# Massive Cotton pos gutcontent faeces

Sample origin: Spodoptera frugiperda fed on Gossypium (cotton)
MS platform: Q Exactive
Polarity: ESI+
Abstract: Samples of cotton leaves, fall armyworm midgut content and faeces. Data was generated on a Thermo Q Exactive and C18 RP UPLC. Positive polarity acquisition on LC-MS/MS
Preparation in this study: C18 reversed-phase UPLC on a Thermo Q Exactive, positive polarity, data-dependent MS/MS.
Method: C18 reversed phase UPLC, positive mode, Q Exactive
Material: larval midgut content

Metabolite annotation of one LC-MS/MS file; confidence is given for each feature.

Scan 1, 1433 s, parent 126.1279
55.0549 15 C4H7+ (loss of C4H9N)
67.0194 1
83.0861 52 C6H11+ (loss of C2H5N)
84.9603 7
87.1078 1
94.0123 2
126.1279 100 precursor
Identity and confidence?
Ion formula C8H16N+; adduct and structure open. Estimated probability 1.00.

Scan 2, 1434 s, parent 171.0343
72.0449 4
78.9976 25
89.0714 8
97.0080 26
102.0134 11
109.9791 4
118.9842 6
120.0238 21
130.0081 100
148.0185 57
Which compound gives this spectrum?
No confident match or formula.

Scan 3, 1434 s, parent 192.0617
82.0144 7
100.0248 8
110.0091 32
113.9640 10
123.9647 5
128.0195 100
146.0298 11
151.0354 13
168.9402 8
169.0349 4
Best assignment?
No annotation.

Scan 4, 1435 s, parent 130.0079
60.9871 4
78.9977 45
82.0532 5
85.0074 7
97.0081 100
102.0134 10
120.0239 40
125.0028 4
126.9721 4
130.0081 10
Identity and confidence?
No annotation.

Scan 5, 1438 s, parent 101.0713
58.0295 8 C2H4NO+ (loss of C2H5N)
59.0611 100 C2H7N2+ (loss of C2H2O)
60.0451 28 C2H6NO+ (loss of C2H3N)
83.0610 21 C4H7N2+ (loss of H2O)
101.0714 25 precursor
What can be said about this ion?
Ion formula C4H9N2O+; adduct and structure open. Estimated probability 0.95.

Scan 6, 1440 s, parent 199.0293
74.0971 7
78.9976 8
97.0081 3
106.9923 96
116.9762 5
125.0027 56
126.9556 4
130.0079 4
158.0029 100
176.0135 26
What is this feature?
Unassigned.

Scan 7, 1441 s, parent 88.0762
60.0451 100 C2H6NO+ (loss of C2H4)
70.0658 35 C4H8N+ (loss of H2O)
71.0134 4
71.0498 4
88.0762 47 precursor
Annotation?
Ion C4H10NO+, likely [M+H]+ of C4H9NO; structure open. Estimated probability 0.90.
Chance of each structure for C4H9NO [M+H]+: N-ethylacetamide, CCNC(C)=O (26%) | 3-methylazetidin-2-ol, CC1CNC1O (6%) | 1-methylazetidin-2-ol, CN1CCC1O (6%) | 2-methylazetidin-2-ol, CC1(O)CCN1 (4%) | none of these (58%)

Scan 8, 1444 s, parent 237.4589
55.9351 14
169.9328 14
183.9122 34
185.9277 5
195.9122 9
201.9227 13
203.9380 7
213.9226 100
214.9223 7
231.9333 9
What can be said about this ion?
No confident match or formula.

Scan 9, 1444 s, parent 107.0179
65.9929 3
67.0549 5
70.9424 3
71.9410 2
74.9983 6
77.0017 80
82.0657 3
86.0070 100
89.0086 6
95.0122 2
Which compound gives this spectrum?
No confident match or formula.

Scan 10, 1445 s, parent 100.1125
55.0549 6 C4H7+ (loss of C2H7N)
57.0454 15
57.0706 43 C4H9+ (loss of C2H5N)
58.0407 4
58.0658 42 C3H8N+ (loss of C3H6)
72.0814 2 C4H10N+ (loss of C2H4)
82.0657 2
83.0246 12
83.0861 9 C6H11+ (loss of NH3)
100.1125 100 precursor
Best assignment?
Ion C6H14N+, likely [M+H]+ of C6H13N; structure open. Estimated probability 0.91.

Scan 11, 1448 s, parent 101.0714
58.0294 3
58.0739 2
59.0611 100 C2H7N2+ (loss of C2H2O)
60.0451 28 C2H6NO+ (loss of C2H3N)
83.0609 19 C4H7N2+ (loss of H2O)
101.0713 35 precursor
Best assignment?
Ion formula C4H9N2O+; adduct and structure open. Estimated probability 0.95.

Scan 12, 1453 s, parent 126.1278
55.0549 18 C4H7+ (loss of C4H9N)
83.0861 59 C6H11+ (loss of C2H5N)
84.9603 9
126.1279 100 precursor
What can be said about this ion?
Ion formula C8H16N+; adduct and structure open. Likely class: Organonitrogen compounds. Estimated probability 1.00.

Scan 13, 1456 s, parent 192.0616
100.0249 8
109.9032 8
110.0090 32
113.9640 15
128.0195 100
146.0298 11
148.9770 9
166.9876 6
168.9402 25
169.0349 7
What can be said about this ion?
Unknown.

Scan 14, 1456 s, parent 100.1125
55.0549 7 C4H7+ (loss of C2H7N)
57.0454 20
57.0706 46 C4H9+ (loss of C2H5N)
58.0407 6
58.0658 45 C3H8N+ (loss of C3H6)
72.0813 4 C4H10N+ (loss of C2H4)
82.0656 2
83.0245 13
83.0860 13 C6H11+ (loss of NH3)
100.1125 100 precursor
Which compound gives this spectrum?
Ion C6H14N+, likely [M+H]+ of C6H13N; structure open. Estimated probability 0.91.

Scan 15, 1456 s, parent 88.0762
53.0393 2
60.0451 100 C2H6NO+ (loss of C2H4)
70.0658 52 C4H8N+ (loss of H2O)
71.0134 3
71.0498 5 C4H7O+ (loss of NH3)
88.0762 58 precursor
Best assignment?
Ion C4H10NO+, likely [M+H]+ of C4H9NO; structure open. Estimated probability 0.91.
Chance of each structure for C4H9NO [M+H]+: N-ethylacetamide, CCNC(C)=O (26%) | 3-methylazetidin-2-ol, CC1CNC1O (6%) | 1-methylazetidin-2-ol, CN1CCC1O (6%) | 2-methylazetidin-2-ol, CC1(O)CCN1 (4%) | none of these (58%)

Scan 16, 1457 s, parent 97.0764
54.0347 4 C3H4N+ (loss of C2H5N)
55.9350 6
56.0502 61 C3H6N+ (loss of C2H3N)
68.0502 13 C4H6N+ (loss of CH3N)
69.0454 14 C3H5N2+ (loss of C2H4)
70.0658 13 C4H8N+ (loss of HCN)
80.0501 29 C5H6N+ (loss of NH3)
82.0532 9
97.0765 100 precursor
Which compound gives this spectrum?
Ion formula C5H9N2+; adduct and structure open. Estimated probability 1.00.

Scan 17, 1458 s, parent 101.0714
58.0294 3
59.0611 100 C2H7N2+ (loss of C2H2O)
60.0451 17 C2H6NO+ (loss of C2H3N)
83.0610 19 C4H7N2+ (loss of H2O)
101.0714 29 precursor
What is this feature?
Ion formula C4H9N2O+; adduct and structure open. Estimated probability 0.95.

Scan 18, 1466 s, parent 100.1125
55.0549 12 C4H7+ (loss of C2H7N)
57.0455 20
57.0706 37 C4H9+ (loss of C2H5N)
58.0407 5
58.0658 42 C3H8N+ (loss of C3H6)
72.0813 7 C4H10N+ (loss of C2H4)
83.0247 13
83.0862 14 C6H11+ (loss of NH3)
89.0029 3
100.1126 100 precursor
Identity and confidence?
Ion C6H14N+, likely [M+H]+ of C6H13N; structure open. Estimated probability 0.91.

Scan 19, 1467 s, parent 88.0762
53.0393 3
60.0451 100 C2H6NO+ (loss of C2H4)
70.0658 54 C4H8N+ (loss of H2O)
71.0134 3
71.0498 7 C4H7O+ (loss of NH3)
88.0763 62 precursor
What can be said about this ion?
Ion C4H10NO+, likely [M+H]+ of C4H9NO; structure open. Estimated probability 0.91.
Chance of each structure for C4H9NO [M+H]+: N-ethylacetamide, CCNC(C)=O (26%) | 3-methylazetidin-2-ol, CC1CNC1O (6%) | 1-methylazetidin-2-ol, CN1CCC1O (6%) | 2-methylazetidin-2-ol, CC1(O)CCN1 (4%) | none of these (58%)

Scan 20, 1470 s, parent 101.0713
59.0611 100 C2H7N2+ (loss of C2H2O)
60.0451 13 C2H6NO+ (loss of C2H3N)
83.0610 19 C4H7N2+ (loss of H2O)
101.0714 30 precursor
Which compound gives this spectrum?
Ion formula C4H9N2O+; adduct and structure open. Estimated probability 0.95.

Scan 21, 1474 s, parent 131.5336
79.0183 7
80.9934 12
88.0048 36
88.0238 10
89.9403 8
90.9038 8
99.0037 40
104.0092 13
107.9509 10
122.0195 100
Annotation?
Unknown.

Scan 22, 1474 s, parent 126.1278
54.9183 1
55.0549 19 C4H7+ (loss of C4H9N)
83.0861 53 C6H11+ (loss of C2H5N)
84.0561 3
84.9603 34
102.9708 2
106.0704 1
126.1279 100 precursor
Identity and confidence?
Ion formula C8H16N+; adduct and structure open. Likely class: Organonitrogen compounds. Estimated probability 1.00.

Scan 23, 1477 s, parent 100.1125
55.0549 13 C4H7+ (loss of C2H7N)
57.0454 33
57.0706 42 C4H9+ (loss of C2H5N)
58.0406 7
58.0658 42 C3H8N+ (loss of C3H6)
72.0814 9 C4H10N+ (loss of C2H4)
83.0246 24
83.0861 25 C6H11+ (loss of NH3)
89.0024 4
100.1125 100 precursor
Which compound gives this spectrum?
Ion C6H14N+, likely [M+H]+ of C6H13N; structure open. Estimated probability 0.91.

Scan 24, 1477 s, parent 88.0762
53.0392 2
60.0451 100 C2H6NO+ (loss of C2H4)
70.0658 66 C4H8N+ (loss of H2O)
71.0133 5
71.0498 9 C4H7O+ (loss of NH3)
88.0762 69 precursor
Identity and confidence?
Ion C4H10NO+, likely [M+H]+ of C4H9NO; structure open. Estimated probability 0.91.
Chance of each structure for C4H9NO [M+H]+: N-ethylacetamide, CCNC(C)=O (26%) | 3-methylazetidin-2-ol, CC1CNC1O (6%) | 1-methylazetidin-2-ol, CN1CCC1O (6%) | 2-methylazetidin-2-ol, CC1(O)CCN1 (4%) | none of these (58%)

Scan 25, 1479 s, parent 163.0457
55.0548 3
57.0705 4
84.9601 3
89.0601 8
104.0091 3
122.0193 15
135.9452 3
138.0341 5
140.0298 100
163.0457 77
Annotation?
Unknown.

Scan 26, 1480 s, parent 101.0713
55.0549 2
59.0610 100 C2H7N2+ (loss of C2H2O)
60.0451 11 C2H6NO+ (loss of C2H3N)
83.0609 23 C4H7N2+ (loss of H2O)
101.0713 36 precursor
Annotation?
Ion formula C4H9N2O+; adduct and structure open. Estimated probability 0.95.

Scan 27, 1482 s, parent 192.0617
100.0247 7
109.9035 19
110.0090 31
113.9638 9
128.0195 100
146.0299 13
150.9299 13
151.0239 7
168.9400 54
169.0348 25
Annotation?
Unknown.

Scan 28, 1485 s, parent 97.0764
55.9351 9
56.0502 61 C3H6N+ (loss of C2H3N)
68.0500 16 C4H6N+ (loss of CH3N)
69.0454 12 C3H5N2+ (loss of C2H4)
70.0658 10 C4H8N+ (loss of HCN)
77.0017 17
80.0501 48 C5H6N+ (loss of NH3)
82.0532 12
86.0069 34
97.0764 100 precursor
What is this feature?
Ion formula C5H9N2+; adduct and structure open. Estimated probability 1.00.

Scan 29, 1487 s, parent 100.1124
55.0549 14 C4H7+ (loss of C2H7N)
57.0455 41
57.0706 40 C4H9+ (loss of C2H5N)
58.0407 5
58.0658 45 C3H8N+ (loss of C3H6)
72.0814 10 C4H10N+ (loss of C2H4)
83.0246 23
83.0859 25 C6H11+ (loss of NH3)
89.0025 14
100.1125 100 precursor
Best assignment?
Ion C6H14N+, likely [M+H]+ of C6H13N; structure open. Estimated probability 0.91.

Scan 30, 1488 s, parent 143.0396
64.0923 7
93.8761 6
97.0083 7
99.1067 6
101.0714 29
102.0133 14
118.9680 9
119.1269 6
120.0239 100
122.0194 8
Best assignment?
No confident match or formula.

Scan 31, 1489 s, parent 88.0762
53.0393 3
60.0451 100 C2H6NO+ (loss of C2H4)
70.0658 68 C4H8N+ (loss of H2O)
71.0135 6
71.0498 10 C4H7O+ (loss of NH3)
88.0762 73 precursor
Best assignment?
Ion C4H10NO+, likely [M+H]+ of C4H9NO; structure open. Estimated probability 0.91.
Chance of each structure for C4H9NO [M+H]+: N-ethylacetamide, CCNC(C)=O (26%) | 3-methylazetidin-2-ol, CC1CNC1O (6%) | 1-methylazetidin-2-ol, CN1CCC1O (6%) | 2-methylazetidin-2-ol, CC1(O)CCN1 (4%) | none of these (58%)

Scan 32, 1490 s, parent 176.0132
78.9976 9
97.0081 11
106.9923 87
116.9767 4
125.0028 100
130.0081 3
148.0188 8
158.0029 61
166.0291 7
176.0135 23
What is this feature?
No confident match or formula.

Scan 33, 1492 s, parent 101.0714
55.0549 2
58.0294 2
59.0611 100 C2H7N2+ (loss of C2H2O)
60.0451 7 C2H6NO+ (loss of C2H3N)
83.0610 17 C4H7N2+ (loss of H2O)
101.0714 26 precursor
What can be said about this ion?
Ion formula C4H9N2O+; adduct and structure open. Estimated probability 0.95.

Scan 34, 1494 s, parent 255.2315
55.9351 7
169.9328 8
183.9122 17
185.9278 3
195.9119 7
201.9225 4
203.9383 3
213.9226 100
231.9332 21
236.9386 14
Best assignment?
Unassigned.

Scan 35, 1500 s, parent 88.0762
53.0392 5 C4H5+ (loss of H2O + NH3)
56.9654 3
60.0451 100 C2H6NO+ (loss of C2H4)
70.0658 74 C4H8N+ (loss of H2O)
71.0133 7
71.0498 9 C4H7O+ (loss of NH3)
88.0762 87 precursor
Annotation?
Ion C4H10NO+, likely [M+H]+ of C4H9NO; structure open. Estimated probability 0.91.
Chance of each structure for C4H9NO [M+H]+: N-ethylacetamide, CCNC(C)=O (26%) | 3-methylazetidin-2-ol, CC1CNC1O (6%) | 1-methylazetidin-2-ol, CN1CCC1O (6%) | 2-methylazetidin-2-ol, CC1(O)CCN1 (4%) | none of these (58%)
